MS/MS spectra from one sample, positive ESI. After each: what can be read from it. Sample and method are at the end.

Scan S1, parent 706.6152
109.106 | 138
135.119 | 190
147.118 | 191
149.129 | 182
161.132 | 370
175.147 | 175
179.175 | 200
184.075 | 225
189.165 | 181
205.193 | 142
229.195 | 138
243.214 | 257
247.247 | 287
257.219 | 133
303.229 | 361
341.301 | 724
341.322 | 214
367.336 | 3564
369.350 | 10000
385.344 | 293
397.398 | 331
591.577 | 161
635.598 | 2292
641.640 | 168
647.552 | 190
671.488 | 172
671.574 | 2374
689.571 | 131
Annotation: Composition C47H80NO3+; not identified further. Likely class: Steroids and steroid derivatives. It comes off at 9.3 min.
Peak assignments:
- 367.336 = C27H43+
- 369.350 = C27H45+
- 671.574 = C47H75O2+

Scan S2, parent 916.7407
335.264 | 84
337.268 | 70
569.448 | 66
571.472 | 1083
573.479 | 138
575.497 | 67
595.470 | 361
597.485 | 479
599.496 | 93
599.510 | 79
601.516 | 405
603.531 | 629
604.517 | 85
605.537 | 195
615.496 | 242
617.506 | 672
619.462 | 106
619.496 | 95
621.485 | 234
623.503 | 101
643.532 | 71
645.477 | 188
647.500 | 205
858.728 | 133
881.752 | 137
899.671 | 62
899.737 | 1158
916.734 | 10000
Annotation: Composition C59H98NO6+; not identified further. Likely class: Glycerolipids. It comes off at 9.8 min.
Peak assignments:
- 571.472 = C37H63O4+
- 595.470 = C39H63O4+
- 597.485 = C39H65O4+
- 601.516 = C39H69O4+
- 603.531 = C39H71O4+
- 615.496 = C39H67O5+
- 619.496 = C38H67O6+
- 621.485 = C41H65O4+
- 623.503 = C41H67O4+
- 643.532 = C41H71O5+
- 647.500 = C43H67O4+
- 858.728 = C57H96NO4+
- 916.734 = C59H98NO6+ precursor

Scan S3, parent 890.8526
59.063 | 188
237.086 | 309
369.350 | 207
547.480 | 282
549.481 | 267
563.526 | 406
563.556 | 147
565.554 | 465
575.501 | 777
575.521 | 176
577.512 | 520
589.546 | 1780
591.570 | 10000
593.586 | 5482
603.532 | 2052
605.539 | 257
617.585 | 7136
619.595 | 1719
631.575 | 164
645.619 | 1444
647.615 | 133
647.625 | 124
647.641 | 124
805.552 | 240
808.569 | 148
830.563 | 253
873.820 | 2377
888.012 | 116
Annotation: Composition C57H112NO5+; not identified further. Likely class: Glycerolipids. It comes off at 11.3 min.
Peak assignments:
- 565.554 = C37H73O3+
- 591.570 = C39H75O3+
- 593.586 = C39H77O3+
- 617.585 = C41H77O3+
- 645.619 = C43H81O3+

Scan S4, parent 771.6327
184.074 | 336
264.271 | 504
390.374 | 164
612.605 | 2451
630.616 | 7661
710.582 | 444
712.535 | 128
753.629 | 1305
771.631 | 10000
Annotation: Likely formula C44H87N2O6P ([M+H]+, ion C44H88N2O6P+). Likely class: Organic phosphoric acids and derivatives. It comes off at 7.9 min.
Peak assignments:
- 184.074 = C5H15NO4P+
- 264.271 = C18H34N+
- 630.616 = C42H80NO2+
- 710.582 = C42H81NO5P+
- 753.629 = C44H86N2O5P+
- 771.631 = C44H88N2O6P+ precursor

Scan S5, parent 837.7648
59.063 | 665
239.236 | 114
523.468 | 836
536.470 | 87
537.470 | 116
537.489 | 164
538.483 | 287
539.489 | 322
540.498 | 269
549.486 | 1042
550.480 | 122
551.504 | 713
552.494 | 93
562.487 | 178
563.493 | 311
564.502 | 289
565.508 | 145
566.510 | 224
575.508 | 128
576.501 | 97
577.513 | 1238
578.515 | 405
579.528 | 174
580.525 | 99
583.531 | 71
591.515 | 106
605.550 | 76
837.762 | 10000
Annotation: Composition C51H101N2O6+; not identified further. This ion alone may not settle the call. It comes off at 10.4 min.
Peak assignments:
- 239.236 = C16H31O+
- 536.470 = C33H62NO4+
- 537.489 = C34H65O4+
- 538.483 = C33H64NO4+
- 540.498 = C33H66NO4+
- 550.480 = C34H64NO4+
- 551.504 = C35H67O4+
- 564.502 = C35H66NO4+
- 566.510 = C35H68NO4+
- 577.513 = C32H69N2O6+
- 583.531 = C36H71O5+
- 837.762 = C51H101N2O6+ precursor

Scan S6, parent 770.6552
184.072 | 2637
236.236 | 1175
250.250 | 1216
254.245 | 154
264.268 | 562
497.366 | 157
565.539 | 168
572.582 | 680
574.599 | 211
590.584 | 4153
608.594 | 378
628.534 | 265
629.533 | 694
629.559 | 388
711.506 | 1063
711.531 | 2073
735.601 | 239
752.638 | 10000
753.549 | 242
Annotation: Likely formula C45H87NO8 ([M+H]+, ion C45H88NO8+). Likely class: Sphingolipids. It comes off at 7.7 min.
Peak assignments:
- 236.236 = C16H30N+
- 264.268 = C18H34N+
- 590.584 = C39H76NO2+
- 629.533 = C37H73O7+
- 752.638 = C45H86NO7+

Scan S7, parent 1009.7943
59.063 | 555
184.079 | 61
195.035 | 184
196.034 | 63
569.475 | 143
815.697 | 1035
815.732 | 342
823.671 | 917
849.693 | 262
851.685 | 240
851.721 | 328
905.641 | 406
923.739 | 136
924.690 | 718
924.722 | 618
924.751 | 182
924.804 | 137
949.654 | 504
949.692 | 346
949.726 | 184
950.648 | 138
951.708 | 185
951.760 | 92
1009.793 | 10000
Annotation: Composition C65H105N2O6+; not identified further. This ion alone may not settle the call. It comes off at 10.0 min.
Peak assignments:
- 815.732 = C56H95O3+
- 823.671 = C55H87N2O3+
- 851.685 = C53H91N2O6+
- 851.721 = C54H95N2O5+
- 923.739 = C64H95N2O2+
- 924.722 = C64H94NO3+
- 924.751 = C61H98NO5+
- 949.726 = C63H97O6+
- 951.760 = C62H99N2O5+
- 1009.793 = C65H105N2O6+ precursor

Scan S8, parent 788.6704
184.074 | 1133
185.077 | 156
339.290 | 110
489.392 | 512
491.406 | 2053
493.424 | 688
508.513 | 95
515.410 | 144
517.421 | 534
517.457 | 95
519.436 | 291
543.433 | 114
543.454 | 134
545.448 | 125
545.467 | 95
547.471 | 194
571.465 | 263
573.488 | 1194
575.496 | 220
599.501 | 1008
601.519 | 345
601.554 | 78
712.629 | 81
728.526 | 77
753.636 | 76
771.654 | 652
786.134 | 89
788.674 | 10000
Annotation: Tentative: TG 46:4 (C49H86O6, [M+NH4]+). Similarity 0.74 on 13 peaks. It comes off at 9.5 min.
Peak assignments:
- 489.392 = C31H53O4+
- 491.406 = C31H55O4+
- 493.424 = C31H57O4+
- 573.488 = C37H65O4+
- 601.519 = C39H69O4+
- 788.674 = C49H90NO6+ precursor

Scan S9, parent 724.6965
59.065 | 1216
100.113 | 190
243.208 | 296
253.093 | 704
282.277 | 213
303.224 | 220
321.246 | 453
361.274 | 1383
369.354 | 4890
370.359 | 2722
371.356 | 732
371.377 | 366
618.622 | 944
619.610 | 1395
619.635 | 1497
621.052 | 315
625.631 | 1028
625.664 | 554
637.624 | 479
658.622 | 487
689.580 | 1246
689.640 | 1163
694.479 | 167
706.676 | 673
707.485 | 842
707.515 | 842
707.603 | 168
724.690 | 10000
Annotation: The ion is best explained as C49H90NO2+. It comes off at 8.8 min.
Peak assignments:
- 369.354 = C27H45+
- 618.622 = C41H80NO2+
- 619.635 = C42H83O2+
- 625.631 = C44H81O+
- 625.664 = C45H85+
- 724.690 = C49H90NO2+ precursor

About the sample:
Organism: Homo sapiens
Material: fasted plasma
Clinical group: bipolar disorder (type I)
Method: positive mode QTOF
Data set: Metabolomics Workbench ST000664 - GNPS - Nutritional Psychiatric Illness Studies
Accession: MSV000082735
